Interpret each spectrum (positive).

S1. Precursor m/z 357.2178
(86.0965 10) "C5H12N+"
(145.0288 6) "C9H5O2+"
(177.0548 17) "C10H9O3+ (C11H20N2 lost)"
(199.1805 7) "C11H23N2O+ (C10H6O2 lost)"
(211.0760 4) "C14H11O2+ (C7H18N2O lost)"
(225.0905 3)
(225.1276 27) "C16H17O+ (C5H12N2O2 lost)"
(226.1312 6)
(227.1076 5) "C15H15O2+ (C6H14N2O lost)"
(242.0940 20) "C15H14O3+•"
(243.0974 4)
(245.1178 5) "C15H17O3+ (C6H12N2 lost)"
(253.1222 30) "C17H17O2+ (C4H12N2O lost)"
(254.1255 7)
(259.1202 11) "C15H17NO3+•"
(271.1325 31) "C17H19O3+ (C4H10N2 lost)"
(272.1356 7)
(286.1436 7) "C17H20NO3+ (C4H9N lost)"
(288.1591 100) "C17H22NO3+ (C4H7N lost)"
(289.1624 26)
(340.1916 8) "C21H26NO3+ (NH3 lost)"
(357.2177 38) "precursor"
-> Level 4: C21H28N2O3 | [M+H]+. Retention time: 160 s.

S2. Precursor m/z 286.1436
(116.0708 11) "C5H10NO2+ (C12H10O lost)"
(166.0799 9)
(167.0881 6)
(181.1014 37) "C14H13+ (C3H7NO3 lost)"
(184.1358 7)
(208.0885 11) "C15H12O+•"
(209.0953 12) "C15H13O+ (C2H7NO2 lost)"
(211.1122 20) "C15H15O+ (C2H5NO2 lost)"
(215.1101 7)
(223.1120 83) "C16H15O+ (CH5NO2 lost)"
(224.1152 15)
(239.1068 34) "C16H15O2+ (CH5NO lost)"
(240.1136 8)
(240.9132 6)
(241.1221 42) "C16H17O2+ (CH3NO lost)"
(242.1257 10)
(243.1031 13)
(251.1105 9)
(257.1113 9)
(257.1213 9)
(268.1336 16) "C17H18NO2+ (H2O lost)"
(286.1435 100) "precursor"
-> Ion C17H20NO3+, likely [M+H]+ of C17H19NO3; structure open. Retention time: 144 s.

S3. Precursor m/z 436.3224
(81.0701 31) "C6H9+"
(93.0701 32) "C7H9+"
(105.0700 38) "C8H9+"
(107.0855 27) "C8H11+"
(109.1014 20) "C8H13+"
(114.0914 24) "C6H12NO+"
(119.0857 57) "C9H11+"
(121.1014 30) "C9H13+"
(131.0857 19) "C10H11+"
(133.1013 26) "C10H13+"
(138.0917 28) "C8H12NO+"
(140.1072 25) "C8H14NO+"
(143.0859 26) "C11H11+"
(145.1014 63) "C11H13+"
(157.1015 43) "C12H13+"
(159.1170 20) "C12H15+"
(164.1072 100) "C10H14NO+"
(169.1014 25) "C13H13+"
(204.1384 28) "C13H18NO+"
(206.1541 25) "C13H20NO+"
(344.2596 35) "C22H34NO2+ (C7H8 lost)"
(436.3236 41) "precursor"
-> The ion is best explained as C29H42NO2+. Retention time: 281 s.

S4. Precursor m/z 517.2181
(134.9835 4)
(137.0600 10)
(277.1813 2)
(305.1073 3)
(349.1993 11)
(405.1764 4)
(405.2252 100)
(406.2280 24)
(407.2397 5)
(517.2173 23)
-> Unknown. Retention time: 244 s.

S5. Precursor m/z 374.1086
(81.0337 6) "C5H5O+"
(85.0286 36) "C4H5O2+"
(87.0078 7) "C3H3O3+"
(95.0492 5) "C6H7O+"
(97.0285 25) "C5H5O2+"
(99.0441 7) "C5H7O2+"
(105.0183 18) "C3H5O4+"
(108.0445 3)
(109.0285 13) "C6H5O2+"
(110.0601 10) "C6H8NO+"
(122.0601 5) "C7H8NO+"
(123.0442 6) "C7H7O2+"
(127.0391 46) "C6H7O3+"
(138.0550 7) "C7H8NO2+"
(145.0497 26) "C6H9O4+"
(159.0290 15) "C6H7O5+"
(166.0501 100) "C8H8NO3+"
(167.0535 11)
(194.0450 97) "C9H8NO4+ (C6H12O6 lost)"
(195.0484 12)
(212.0556 9) "C9H10NO5+ (C6H10O5 lost)"
(231.0501 8) "C9H11O7+ (C6H9NO3 lost)"
-> Composition C15H20NO10+; not identified further. Retention time: 125 s.

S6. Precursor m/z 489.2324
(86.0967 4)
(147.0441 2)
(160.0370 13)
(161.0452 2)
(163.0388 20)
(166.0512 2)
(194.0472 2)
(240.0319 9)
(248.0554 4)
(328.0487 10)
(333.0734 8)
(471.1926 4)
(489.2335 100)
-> Unknown. Retention time: 139 s.

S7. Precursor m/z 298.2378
(80.0497 2) "C5H6N+"
(81.0701 2) "C6H9+"
(82.0654 3) "C5H8N+"
(86.0966 5) "C5H12N+"
(88.1122 3) "C5H14N+"
(94.0653 3) "C6H8N+"
(95.0857 1)
(126.1279 2) "C8H16N+ (C9H16O3 lost)"
(133.1015 2) "C10H13+ (C7H19NO3 lost)"
(138.1279 3) "C9H16N+ (C8H16O3 lost)"
(150.1277 6) "C10H16N+ (C7H16O3 lost)"
(152.1437 3) "C10H18N+ (C7H14O3 lost)"
(175.1118 1)
(192.1385 2)
(206.1543 1)
(210.1486 2)
(224.1647 5) "C13H22NO2+ (C4H10O lost)"
(262.2166 6) "C17H28NO+ (2 H2O lost)"
(263.2200 2)
(280.2269 39) "C17H30NO2+ (H2O lost)"
(281.2302 8)
(298.2373 100) "precursor"
-> Ion C17H32NO3+, likely [M+H]+ of C17H31NO3; structure open. Retention time: 197 s.

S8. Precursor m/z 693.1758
(185.0421 5) "C12H9S+"
(188.0323 7)
(350.0261 3)
(350.0438 4)
(350.0851 100)
(351.0883 19)
(366.0800 16)
(367.0840 3)
-> Best formula C22H36N4O19S as [M+H]+; not identified further. Retention time: 102 s.

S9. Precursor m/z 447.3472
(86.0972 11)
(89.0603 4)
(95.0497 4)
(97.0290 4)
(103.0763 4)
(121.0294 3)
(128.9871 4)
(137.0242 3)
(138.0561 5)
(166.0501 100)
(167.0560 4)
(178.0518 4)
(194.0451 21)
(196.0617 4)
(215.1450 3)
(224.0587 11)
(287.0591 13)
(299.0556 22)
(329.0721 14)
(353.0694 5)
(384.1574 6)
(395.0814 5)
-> Not annotated. Retention time: 141 s.

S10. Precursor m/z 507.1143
(109.0285 2)
(303.0496 20)
(304.0531 4)
(315.0495 6) "C16H11O7+ (C7H12O6 lost)"
(316.0561 4)
(331.0812 100) "C17H15O7+ (C6H8O6 lost)"
(332.0847 23)
(333.0866 3)
(507.1115 2) "precursor"
-> Neutral formula C23H22O13 ([M+H]+); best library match 7-GlcA tricin, SMILES c12cc(OC3OC(C(=O)O)C(O)C(O)C3O)cc(O)c1c(=O)cc(-c1cc(OC)c(O)c(OC)c1)o2. Could also be COc1cc(-c2oc3cc(OC4OC(C(=O)O)C(O)C(O)C4O)cc(O)c3c(=O)c2OC)ccc1O. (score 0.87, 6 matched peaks). Retention time: 169 s.

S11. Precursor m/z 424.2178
(85.0286 6) "C4H5O2+"
(109.1012 5) "C8H13+"
(111.0440 10) "C6H7O2+"
(127.0408 3)
(153.1277 5) "C10H17O+"
(163.0410 3)
(163.1120 16) "C11H15O+"
(166.0522 3)
(173.0989 4)
(176.0321 8)
(181.1225 21) "C11H17O2+"
(182.1290 3)
(185.0443 3)
(191.1068 39) "C12H15O2+"
(192.1105 4)
(209.1172 13) "C12H17O3+"
(210.1237 3)
(227.0965 3)
(227.1281 100) "C12H19O4+ (C6H15NO6 lost)"
(228.1314 17)
(245.1385 4) "C12H21O5+ (C6H13NO5 lost)"
(377.0185 4)
-> Ion C18H34NO10+, likely [M+NH4]+ of C18H30O10; structure open. Retention time: 153 s.

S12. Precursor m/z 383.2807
(79.0548 37) "C6H7+"
(81.0701 71) "C6H9+"
(83.0857 96) "C6H11+"
(85.1022 24) "C6H13+"
(93.0701 49) "C7H9+"
(95.0859 56) "C7H11+"
(99.0814 23) "C6H11O+"
(105.0703 36) "C8H9+"
(107.0856 40) "C8H11+"
(109.1027 26)
(113.0974 26)
(115.1132 23)
(119.0868 34)
(121.1027 34)
(142.1232 37)
(147.1171 48) "C11H15+"
(151.1136 23)
(165.1276 47) "C11H17O+"
(277.2156 100) "C18H29O2+ (C4H10O3 lost)"
(278.2248 24) "C18H30O2+•"
(309.2415 54) "C19H33O3+ (C3H6O2 lost)"
(383.2855 60)
-> Composition C22H39O5+; not identified further. Retention time: 275 s.

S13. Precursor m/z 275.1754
(81.0706 1)
(84.9606 1)
(132.0695 1)
(168.1386 7) "C10H18NO+ (C6H5NO lost)"
(169.0665 1)
(200.1646 20)
(201.1697 2)
(210.9536 2)
(212.9496 1)
(228.9628 1)
(229.1739 1)
(229.9316 1)
(235.1716 1)
(248.1299 1)
(257.1650 22) "C16H21N2O+ (H2O lost)"
(258.1680 6)
(275.1753 100) "precursor"
-> Composition C16H23N2O2+; not identified further. Retention time: 172 s.

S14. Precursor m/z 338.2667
(79.0548 3) "C6H7+"
(80.9486 3)
(81.0707 11) "C6H9+"
(82.0743 3)
(83.0862 4) "C6H11+"
(93.0704 3) "C7H9+"
(95.0500 3) "C6H7O+"
(95.0864 10) "C7H11+"
(97.0654 3) "C6H9O+"
(97.1024 3)
(109.0661 2)
(109.1020 8) "C8H13+"
(121.1023 3) "C9H13+"
(123.0816 4)
(133.1026 4)
(140.0712 3)
(143.1353 2)
(149.0976 3)
(232.9312 4)
(250.9422 4)
(289.1830 5)
(338.2669 100) "precursor"
-> Composition C18H37NNaO3+; not identified further. Another ion of the same compound would help confirm this. Retention time: 283 s.

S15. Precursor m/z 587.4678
(81.0701 39) "C6H9+"
(83.0858 22) "C6H11+"
(93.0699 19) "C7H9+"
(95.0501 12) "C6H7O+"
(95.0856 32) "C7H11+"
(105.0699 16) "C8H9+"
(107.0857 20) "C8H11+"
(119.0869 21)
(121.1027 21)
(133.1013 29) "C10H13+"
(135.1183 13)
(145.1010 21) "C11H13+"
(147.1169 16) "C11H15+"
(149.0960 18) "C10H13O+"
(159.1192 13)
(163.1118 19) "C11H15O+"
(177.0548 23) "C10H9O3+"
(239.1830 12)
(257.1905 18) "C18H25O+"
(275.2003 100) "C18H27O2+"
(276.2083 20) "C18H28O2+•"
(307.2265 18) "C19H31O3+"
-> Composition C37H63O5+; not identified further. Retention time: 402 s.

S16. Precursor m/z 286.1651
(81.0700 13) "C6H9+"
(91.0553 7)
(94.0651 17) "C6H8N+ (C8H16O5 lost)"
(98.0612 7)
(105.0710 8)
(121.1026 7)
(123.1183 8)
(138.0569 11)
(140.0706 13) "C7H10NO2+ (C7H14O3 lost)"
(147.1171 27) "C11H15+ (C3H9NO5 lost)"
(165.1299 17)
(194.1545 23) "C12H20NO+ (C2H4O4 lost)"
(204.1418 9)
(212.1647 88) "C12H22NO2+ (C2H2O3 lost)"
(213.1679 15)
(222.1494 51) "C13H20NO2+ (CH2O2 + H2O lost)"
(223.1564 12) "C13H21NO2+•"
(240.1595 100) "C13H22NO3+ (CH2O2 lost)"
(241.1627 17)
(250.1439 12) "C14H20NO3+ (2 H2O lost)"
(268.1546 31) "C14H22NO4+ (H2O lost)"
(286.1656 73) "precursor"
-> Ion C14H24NO5+, likely [M+H]+ of C14H23NO5; structure open. Retention time: 148 s.

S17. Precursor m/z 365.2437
(93.0710 6) "C7H9+"
(110.0609 3)
(120.0818 3)
(121.1014 14) "C9H13+"
(152.0727 8)
(163.0412 10)
(167.1087 3)
(232.1716 4)
(234.1853 12) "C15H24NO+ (C5H9NO3 lost)"
(242.1583 8)
(250.1805 22) "C15H24NO2+ (C5H9NO2 lost)"
(251.1871 7)
(260.1647 24) "C16H22NO2+ (C4H11NO2 lost)"
(261.1711 3)
(278.1750 100) "C16H24NO3+ (C4H9NO lost)"
(279.1781 20)
(296.1849 39) "C16H26NO4+ (C4H7N lost)"
(297.1933 9)
(347.1946 5)
(347.2335 100) "C20H31N2O3+ (H2O lost)"
(348.2366 37)
(349.2430 3)
-> Composition C20H33N2O4+; not identified further. Retention time: 135 s.

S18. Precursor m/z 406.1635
(76.0218 8) "C2H6NS+"
(81.0702 7) "C6H9+"
(84.0446 9) "C4H6NO+"
(98.0965 11) "C6H12N+"
(102.0552 5) "C4H8NO2+"
(113.0421 5) "C6H9S+"
(116.0165 9) "C4H6NOS+"
(130.0501 8) "C5H8NO3+"
(131.0858 6) "C10H11+"
(144.0134 5) "CH6NO7+"
(156.0863 18)
(156.1040 14)
(157.0683 9) "C8H13OS+"
(162.0221 21) "C5H8NO3S+"
(174.0950 12) "C8H16NOS+"
(179.0488 9)
(209.1174 13) "C12H17O3+ (C4H11N3O4S lost)"
(216.0693 9) "C9H14NO3S+ (C7H14N2O4 lost)"
(235.1440 5) "C13H19N2O2+ (C3H9NO5S lost)"
(244.0580 9)
(259.1111 100) "C11H19N2O3S+ (C5H9NO4 lost)"
(260.1144 14)
-> Ion C16H28N3O7S+, likely [M+H]+ of C16H27N3O7S; structure open. Likely class: Carboxylic acids and derivatives. Retention time: 107 s.
Possible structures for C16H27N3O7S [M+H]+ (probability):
CCCC(CC=O)SCC(NC(=O)CCC(N)C(=O)O)C(=O)NCC(=O)O (0.37)
not listed (0.63)

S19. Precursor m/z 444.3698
(81.0707 6) "C6H9+"
(83.0857 11) "C6H11+"
(86.0974 5) "C5H12N+"
(95.0862 4) "C7H11+"
(105.0711 7)
(109.1024 6)
(119.0870 6)
(254.2157 6)
(268.2270 49) "C16H30NO2+ (C9H20O3 lost)"
(269.2310 12)
(286.2375 36) "C16H32NO3+ (C9H18O2 lost)"
(287.2458 9)
(307.2306 5)
(310.2437 7)
(366.3370 23) "C23H44NO2+ (C2H6O3 lost)"
(367.3473 6)
(394.3329 15) "C24H44NO3+ (CH6O2 lost)"
(395.3427 5)
(414.1895 10)
(426.3584 100) "C25H48NO4+ (H2O lost)"
(427.3612 34)
(428.3012 16)
-> Ion C25H50NO5+, likely [M+H]+ of C25H49NO5; structure open. Retention time: 296 s.

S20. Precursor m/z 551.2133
(103.0554 5)
(105.0701 21) "C8H9+"
(131.0492 7) "C9H7O+"
(133.0650 30) "C9H9O+"
(134.0701 4)
(137.0250 2)
(161.0600 100) "C10H9O2+"
(162.0633 10)
(163.0775 6)
(166.0502 7)
(191.0705 54) "C11H11O3+"
(192.0770 6)
(193.0862 24) "C11H13O3+"
(194.0923 4)
-> Composition C27H35O12+; not identified further. Retention time: 137 s.

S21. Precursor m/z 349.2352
(81.0702 2) "C6H9+"
(83.0864 2)
(85.1021 1)
(89.0598 5)
(93.0709 2)
(95.0865 3) "C7H11+"
(97.1022 2)
(107.0868 2)
(109.0658 1)
(109.1026 2)
(121.1027 1)
(133.0874 2)
(135.0822 2)
(177.1300 1)
(179.1455 1)
(195.1255 2)
(227.1797 3) "C17H23+ (C2H11NaO4 lost)"
(227.2008 51) "C14H27O2+ (C5H7NaO2 lost)"
(228.2041 4)
(319.2264 3)
(333.2422 7)
(349.2353 100) "precursor"
-> Ion C19H34NaO4+, likely [M+Na]+ of C19H34O4; structure open. Another ion of the same compound would help confirm this. Retention time: 322 s.

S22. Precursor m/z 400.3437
(80.9486 2)
(81.0707 3)
(91.0550 3)
(93.0705 3)
(101.8892 2)
(105.0710 2)
(107.0863 3)
(109.1019 2)
(119.0866 3)
(121.1024 2)
(129.0563 3)
(147.0674 3)
(254.1861 4)
(254.2109 30) "C15H28NO2+ (C8H18O2 lost)"
(255.2180 3)
(272.2219 100) "C15H30NO3+ (C8H16O lost)"
(273.2259 22)
(364.2233 3)
(382.3360 10)
(400.3445 17) "precursor"
-> Composition C23H46NO4+; not identified further. Retention time: 268 s.

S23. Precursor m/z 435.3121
(81.0701 40) "C6H9+"
(93.0700 38) "C7H9+"
(95.0858 45) "C7H11+"
(105.0700 45) "C8H9+"
(107.0855 33) "C8H11+"
(109.0648 37) "C7H9O+"
(109.1013 42) "C8H13+"
(119.0858 69) "C9H11+"
(121.1028 36)
(131.0857 51) "C10H11+"
(133.1015 37) "C10H13+"
(143.0858 35) "C11H11+"
(145.1014 69) "C11H13+"
(159.1170 36) "C12H15+"
(169.1015 32) "C13H13+"
(211.1491 29) "C16H19+"
(335.2371 32) "C24H31O+ (C2H12O4 lost)"
(353.2482 51) "C24H33O2+ (C2H10O3 lost)"
(371.2575 37) "C24H35O3+ (C2H8O2 lost)"
(385.2741 28) "C25H37O3+ (CH6O2 lost)"
(403.2843 100) "C25H39O4+ (CH4O lost)"
(404.2881 28)
-> Composition C26H43O5+; not identified further. Retention time: 341 s.

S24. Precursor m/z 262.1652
(81.0707 3)
(83.0502 4) "C5H7O+ (C7H17NO4 lost)"
(90.9769 9)
(109.1012 9) "C8H13+ (C4H11NO5 lost)"
(111.0442 23) "C6H7O2+ (C6H17NO3 lost)"
(111.0816 5)
(121.1023 3)
(135.1181 3)
(145.1032 4)
(147.1184 3)
(153.1277 10) "C10H17O+ (C2H7NO4 lost)"
(163.1120 27) "C11H15O+ (CH9NO4 lost)"
(164.1176 4)
(173.0987 7)
(181.1225 36) "C11H17O2+ (CH7NO3 lost)"
(182.1284 4)
(191.1068 58) "C12H15O2+ (H9NO3 lost)"
(192.1104 9)
(209.1175 17) "C12H17O3+ (2 H2O + NH3 lost)"
(227.1281 100) "C12H19O4+ (H2O + NH3 lost)"
(228.1314 16)
-> Ion C12H24NO5+, likely [M+NH4]+ of C12H20O5; structure open. Retention time: 181 s.
Possible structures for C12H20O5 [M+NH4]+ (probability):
4-Oxododecanedioic acid, O=C(O)CCCCCCCC(=O)CCC(=O)O (0.30)
6-Oxododecanedioic acid, O=C(O)CCCCCC(=O)CCCCC(=O)O (0.04)
not listed (0.66)

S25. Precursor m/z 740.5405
(81.0701 29) "C6H9+"
(83.0857 14) "C6H11+"
(85.1014 13) "C6H13+"
(93.0700 7) "C7H9+"
(95.0856 35) "C7H11+"
(97.1013 9) "C7H13+"
(107.0856 4) "C8H11+"
(109.1014 20) "C8H13+"
(121.1028 4)
(123.1169 11) "C9H15+"
(137.1329 5) "C10H17+"
(184.0762 4) "C12H10NO+"
(239.2375 8) "C16H31O+"
(306.2784 5) "C20H36NO+"
(313.2737 8) "C19H37O3+"
(447.3472 5)
(551.5036 100) "C35H67O4+ (C3H12NO6P lost)"
(552.5074 47)
(553.5090 7)
(599.5038 31)
(600.5071 17)
(601.5167 6)
-> Precursor ion composition C38H79NO10P+; no structure assigned. Retention time: 321 s.

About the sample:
Source: Zea mays
Acquired on: Q-Exactive
Preparation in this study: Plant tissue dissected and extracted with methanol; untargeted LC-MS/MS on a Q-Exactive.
Treatment: untreated control
Material: corn plant tissue
Extract: methanol
Data set: Corn-Bacillus Interaction V
